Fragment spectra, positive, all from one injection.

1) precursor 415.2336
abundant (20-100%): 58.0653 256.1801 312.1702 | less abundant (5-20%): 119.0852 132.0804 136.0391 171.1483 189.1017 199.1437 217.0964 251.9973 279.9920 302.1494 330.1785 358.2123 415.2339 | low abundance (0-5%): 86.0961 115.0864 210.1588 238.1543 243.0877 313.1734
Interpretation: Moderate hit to Tentoxin, C(C)(C)CC1NC(=O)C(C)N(C)C(=O)CNC(=O)C(=Cc2ccccc2)N(C)C1=O; C22H30N4O4 as [M+H]+. The formula is firmer than the structure. Belongs to Organic acids and derivatives > Carboxylic acids and derivatives. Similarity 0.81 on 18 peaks. tR 34 s.
Peak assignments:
58.0653 = C3H8N+
86.0961 = C5H12N+
115.0864 = C5H11N2O+
132.0804 = C9H10N+
171.1483 = C9H19N2O+
189.1017 = C11H13N2O+
199.1437 = C10H19N2O2+
210.1588 = C11H20N3O+
217.0964 = C12H13N2O2+
238.1543 = C12H20N3O2+
256.1801 = C16H22N3+
302.1494 = C16H20N3O3+
312.1702 = C18H22N3O2+
358.2123 = C20H28N3O3+
415.2339 = C22H31N4O4+ precursor

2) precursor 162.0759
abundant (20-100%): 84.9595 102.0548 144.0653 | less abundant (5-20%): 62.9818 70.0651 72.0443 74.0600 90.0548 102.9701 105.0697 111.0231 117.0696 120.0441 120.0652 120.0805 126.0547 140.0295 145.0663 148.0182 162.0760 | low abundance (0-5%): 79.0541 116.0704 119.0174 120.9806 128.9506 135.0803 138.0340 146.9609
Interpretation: Ion C6H12NO4+, likely [M+H]+ of C6H11NO4; structure open. tR 22 s.
Peak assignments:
70.0651 = C4H8N+
72.0443 = C3H6NO+
74.0600 = C3H8NO+
90.0548 = C3H8NO2+
102.0548 = C4H8NO2+
116.0704 = C5H10NO2+
120.0652 = C4H10NO3+
126.0547 = C6H8NO2+
144.0653 = C6H10NO3+
162.0760 = C6H12NO4+ precursor

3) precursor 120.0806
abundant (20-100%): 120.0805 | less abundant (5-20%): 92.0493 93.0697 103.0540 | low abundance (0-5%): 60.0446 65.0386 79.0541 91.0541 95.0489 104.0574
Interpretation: Ion formula C8H10N+; adduct and structure open. tR 29 s.
Peak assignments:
65.0386 = C5H5+
79.0541 = C6H7+
91.0541 = C7H7+
92.0493 = C6H6N+
93.0697 = C7H9+
103.0540 = C8H7+
120.0805 = C8H10N+ precursor

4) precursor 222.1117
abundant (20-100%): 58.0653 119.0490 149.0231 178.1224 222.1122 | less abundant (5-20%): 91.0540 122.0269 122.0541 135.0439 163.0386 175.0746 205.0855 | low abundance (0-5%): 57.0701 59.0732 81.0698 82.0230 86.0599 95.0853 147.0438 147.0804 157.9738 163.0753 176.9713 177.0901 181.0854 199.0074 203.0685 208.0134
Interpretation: Ion formula C12H16NO3+; adduct and structure open. tR 22 s.
Peak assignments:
57.0701 = C4H9+
81.0698 = C6H9+
91.0540 = C7H7+
95.0853 = C7H11+
119.0490 = C8H7O+
135.0439 = C8H7O2+
147.0438 = C9H7O2+
147.0804 = C10H11O+
149.0231 = C8H5O3+
163.0386 = C9H7O3+
163.0753 = C10H11O2+
175.0746 = C11H11O2+
177.0901 = C11H13O2+
178.1224 = C11H16NO+
181.0854 = C10H13O3+
205.0855 = C12H13O3+
222.1122 = C12H16NO3+ precursor

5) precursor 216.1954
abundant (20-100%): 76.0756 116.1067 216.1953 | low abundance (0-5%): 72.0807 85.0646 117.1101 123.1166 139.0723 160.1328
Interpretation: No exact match. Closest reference: 4-Hydroxy-1-(2-hydroxyethyl)-2,2,6,6-tetramethylpiperidine, CC1(C)CC(O)CC(C)(C)N1CCO ([M+H]+ 202.1802), shifted by +14.0157 (+CH2). That gives C12H25NO2 ([M+H]+). The link is tentative. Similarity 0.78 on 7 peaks. tR 28 s.
Peak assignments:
72.0807 = C4H10N+
76.0756 = C3H10NO+
85.0646 = C5H9O+
116.1067 = C6H14NO+
123.1166 = C9H15+
216.1953 = C12H26NO2+ precursor

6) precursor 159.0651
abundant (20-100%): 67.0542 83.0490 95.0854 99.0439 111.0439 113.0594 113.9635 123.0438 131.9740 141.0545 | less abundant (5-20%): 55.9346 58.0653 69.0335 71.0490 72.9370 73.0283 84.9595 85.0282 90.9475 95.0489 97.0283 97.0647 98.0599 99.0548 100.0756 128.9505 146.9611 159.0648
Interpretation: Ion formula C7H11O4+; adduct and structure open. tR 23 s.
Peak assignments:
67.0542 = C5H7+
69.0335 = C4H5O+
71.0490 = C4H7O+
73.0283 = C3H5O2+
83.0490 = C5H7O+
85.0282 = C4H5O2+
95.0489 = C6H7O+
97.0283 = C5H5O2+
97.0647 = C6H9O+
99.0439 = C5H7O2+
111.0439 = C6H7O2+
113.0594 = C6H9O2+
123.0438 = C7H7O2+
141.0545 = C7H9O3+
159.0648 = C7H11O4+ precursor

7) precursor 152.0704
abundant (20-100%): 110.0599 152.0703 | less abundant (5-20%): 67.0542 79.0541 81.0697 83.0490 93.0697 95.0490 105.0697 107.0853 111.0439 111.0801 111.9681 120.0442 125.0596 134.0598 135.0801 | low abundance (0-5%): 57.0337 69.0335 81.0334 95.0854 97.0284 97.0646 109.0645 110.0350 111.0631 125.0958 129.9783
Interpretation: Ion formula C8H10NO2+; adduct and structure open. tR 21 s.
Peak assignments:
67.0542 = C5H7+
69.0335 = C4H5O+
79.0541 = C6H7+
81.0334 = C5H5O+
81.0697 = C6H9+
83.0490 = C5H7O+
93.0697 = C7H9+
95.0490 = C6H7O+
97.0646 = C6H9O+
110.0599 = C6H8NO+
111.0439 = C6H7O2+
120.0442 = C7H6NO+
125.0596 = C7H9O2+
134.0598 = C8H8NO+
152.0703 = C8H10NO2+ precursor

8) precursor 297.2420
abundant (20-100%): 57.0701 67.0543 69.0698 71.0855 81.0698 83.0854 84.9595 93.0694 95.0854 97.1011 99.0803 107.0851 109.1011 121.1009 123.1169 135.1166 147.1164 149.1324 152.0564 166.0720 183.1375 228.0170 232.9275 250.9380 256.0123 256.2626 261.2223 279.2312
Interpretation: Ion formula C18H33O3+; adduct and structure open. tR 31 s.
Peak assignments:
57.0701 = C4H9+
67.0543 = C5H7+
69.0698 = C5H9+
71.0855 = C5H11+
81.0698 = C6H9+
83.0854 = C6H11+
93.0694 = C7H9+
95.0854 = C7H11+
97.1011 = C7H13+
99.0803 = C6H11O+
107.0851 = C8H11+
109.1011 = C8H13+
121.1009 = C9H13+
123.1169 = C9H15+
135.1166 = C10H15+
147.1164 = C11H15+
149.1324 = C11H17+
183.1375 = C11H19O2+
279.2312 = C18H31O2+

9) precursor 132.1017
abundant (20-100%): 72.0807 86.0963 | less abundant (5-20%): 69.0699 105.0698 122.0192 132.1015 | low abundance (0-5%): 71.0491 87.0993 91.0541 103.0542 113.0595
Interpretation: Ion C6H14NO2+, likely [M+H]+ of C6H13NO2; structure open. Class: Carboxylic acids and derivatives. tR 30 s.
Peak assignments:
69.0699 = C5H9+
71.0491 = C4H7O+
72.0807 = C4H10N+
86.0963 = C5H12N+
132.1015 = C6H14NO2+ precursor
Candidates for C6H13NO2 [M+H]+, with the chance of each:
Leucine, CC(C)CC(N)C(=O)O (0.15)
Isoleucine, CCC(C)C(N)C(=O)O (0.04)
Norleucine, CCCCC(N)C(=O)O (0.04)
none of these (0.77)

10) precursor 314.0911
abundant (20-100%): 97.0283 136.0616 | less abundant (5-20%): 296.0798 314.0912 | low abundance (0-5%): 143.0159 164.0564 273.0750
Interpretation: C11H15N5O4S, [M+H]+: 5'-Deoxy-5'-(methylsulfinyl)adenosine or an isomer (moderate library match). CS(=O)CC1OC(n2cnc3c(N)ncnc32)C(O)C1O. Class: Nucleosides, nucleotides, and analogues > 5'-deoxyribonucleosides. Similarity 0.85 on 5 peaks. tR 24 s.
Peak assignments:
97.0283 = C5H5O2+
136.0616 = C5H6N5+
143.0159 = C6H7O2S+
164.0564 = C6H6N5O+
314.0912 = C11H16N5O4S+ precursor

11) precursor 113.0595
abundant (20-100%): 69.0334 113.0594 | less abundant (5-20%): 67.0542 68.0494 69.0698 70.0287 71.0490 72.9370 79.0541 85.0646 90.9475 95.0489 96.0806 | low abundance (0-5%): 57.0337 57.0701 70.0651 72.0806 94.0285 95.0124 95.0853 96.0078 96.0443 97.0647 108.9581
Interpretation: Ion formula C6H9O2+; adduct and structure open. tR 29 s.
Peak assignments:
57.0337 = C3H5O+
67.0542 = C5H7+
69.0334 = C4H5O+
69.0698 = C5H9+
71.0490 = C4H7O+
85.0646 = C5H9O+
95.0489 = C6H7O+
113.0594 = C6H9O2+ precursor
Candidates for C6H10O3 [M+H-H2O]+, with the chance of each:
(Hydroxyethyl)methacrylate, C=C(C)C(=O)OCCO (0.14)
none of these (0.86)

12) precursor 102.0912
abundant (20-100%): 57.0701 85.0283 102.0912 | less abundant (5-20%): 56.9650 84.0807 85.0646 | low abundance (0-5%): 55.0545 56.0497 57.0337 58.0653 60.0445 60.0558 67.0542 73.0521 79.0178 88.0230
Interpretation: Ion formula C5H12NO+; adduct and structure open. May be an in-source fragment. tR 25 s.
Peak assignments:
55.0545 = C4H7+
56.0497 = C3H6N+
57.0337 = C3H5O+
57.0701 = C4H9+
58.0653 = C3H8N+
60.0445 = C2H6NO+
67.0542 = C5H7+
84.0807 = C5H10N+
85.0646 = C5H9O+
102.0912 = C5H12NO+ precursor

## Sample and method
Organism: Alternaria
Instrument: Q Exactive
Time: 3 weeks
Method: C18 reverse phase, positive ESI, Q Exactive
Extract: ethyl acetate
Material: fungal culture extract
Data set: Chemical and Genetic Fungal Diversity
MassIVE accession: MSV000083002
